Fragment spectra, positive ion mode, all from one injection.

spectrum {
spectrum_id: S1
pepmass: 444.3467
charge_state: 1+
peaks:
{95.085, 4%} = C7H11+, {106.065, 3%}
{122.060, 25%} = C7H8NO+, {230.190, 5%}
{369.303, 4%}, {384.326, 96%} = C26H42NO+
{385.329, 28%}, {426.336, 10%} = C28H44NO2+
{444.347, 100%} = precursor
}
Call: The ion is best explained as C28H46NO3+. RT 14.7 min.

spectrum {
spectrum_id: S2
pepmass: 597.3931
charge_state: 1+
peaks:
{105.070, 12%} = C8H9+, {107.086, 25%} = C8H11+
{109.101, 23%} = C8H13+, {119.086, 36%} = C9H11+
{121.101, 13%} = C9H13+, {131.085, 10%} = C10H11+
{133.101, 20%}, {135.080, 15%} = C9H11O+
{135.117, 12%} = C10H15+, {145.101, 26%} = C11H13+
{147.117, 100%} = C11H15+, {148.121, 12%}
{157.101, 19%} = C12H13+, {159.116, 16%} = C12H15+
{161.132, 13%} = C12H17+, {171.116, 19%} = C13H15+
{173.133, 32%} = C13H17+, {183.117, 10%} = C14H15+
{185.133, 13%} = C14H17+, {195.117, 10%} = C15H15+
{197.133, 13%} = C15H17+, {201.128, 15%} = C14H17O+
{209.133, 12%} = C16H17+, {211.148, 9%} = C16H19+
{285.184, 9%} = C19H25O2+, {379.263, 16%} = C26H35O2+
{579.385, 9%} = C40H51O3+, {597.394, 54%} = precursor
}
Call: Ion formula C40H53O4+; adduct and structure open. Class: Prenol lipids. RT 15.7 min.

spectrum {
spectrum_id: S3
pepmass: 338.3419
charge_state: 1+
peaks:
{69.070, 5%} = C5H9+, {81.070, 5%} = C6H9+
{83.086, 9%} = C6H11+, {86.060, 3%}
{93.070, 4%} = C7H9+, {95.086, 5%} = C7H11+
{97.065, 5%}, {97.101, 8%} = C7H13+
{100.076, 4%} = C5H10NO+, {107.086, 4%} = C8H11+
{109.101, 4%} = C8H13+, {111.117, 3%} = C8H15+
{114.092, 5%} = C6H12NO+, {121.101, 6%} = C9H13+
{128.106, 4%}, {303.304, 6%} = C22H39+
{321.315, 21%} = C22H41O+, {322.317, 4%}
{338.342, 100%} = precursor
}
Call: Tentative: FA 22:1 amide (C22H43NO, [M+H]+). Double-bond position and branching are not determined. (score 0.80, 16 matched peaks). RT 16.7 min.

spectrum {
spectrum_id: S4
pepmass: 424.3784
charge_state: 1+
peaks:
{81.070, 4%} = C6H9+, {84.044, 34%}
{95.086, 7%} = C7H11+, {109.101, 6%} = C8H13+
{116.071, 100%} = C5H10NO2+, {117.073, 7%}
{392.352, 19%}, {393.356, 6%}
{424.378, 66%} = precursor
}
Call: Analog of Val-C21:0 (CCCCCCCCCCCCCCCCCCCCC(=O)NC(C(=O)O)C(C)C); mass difference -2.0157, -H2. (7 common, 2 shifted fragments) Ion C26H50NO3+, neutral C26H49NO3. The scaffold is a hypothesis. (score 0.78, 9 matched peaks). RT 17.7 min.

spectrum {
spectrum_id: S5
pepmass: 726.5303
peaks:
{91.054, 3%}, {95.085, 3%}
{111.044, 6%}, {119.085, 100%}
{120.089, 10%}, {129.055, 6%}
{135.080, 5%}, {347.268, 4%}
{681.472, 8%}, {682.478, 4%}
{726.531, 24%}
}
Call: Not annotated. RT 18.7 min.

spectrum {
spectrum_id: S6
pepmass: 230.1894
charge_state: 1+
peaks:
{91.054, 6%} = C7H7+, {92.049, 74%} = C6H6N+
{93.057, 59%}, {94.064, 15%} = C6H8N+
{106.065, 100%} = C7H8N+, {107.071, 15%}
{117.057, 23%}, {118.065, 25%} = C8H8N+
{120.080, 25%}, {130.064, 21%}
{132.080, 44%}, {133.087, 12%}
{134.096, 19%}, {146.096, 12%}
{148.111, 25%}, {160.113, 6%}
{162.128, 19%}, {174.128, 10%}
{176.143, 12%}, {188.143, 9%}
{190.158, 78%}, {191.162, 11%}
{202.159, 10%}, {203.164, 8%}
{204.174, 23%}, {216.174, 22%}
{218.190, 11%}, {230.189, 39%}
}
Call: Ion formula C16H24N+; adduct and structure open. RT 21.8 min.

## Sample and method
Organism: Xestospongia (sponge)
Preparation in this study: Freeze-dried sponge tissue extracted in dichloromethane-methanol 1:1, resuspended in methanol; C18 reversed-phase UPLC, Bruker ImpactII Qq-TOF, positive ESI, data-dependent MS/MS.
Extract: dichloromethane-methanol (1:1)
Method: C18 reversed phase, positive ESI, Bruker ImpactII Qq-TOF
Setting: Solomon Islands
Material: frozen sponge tissue
Title: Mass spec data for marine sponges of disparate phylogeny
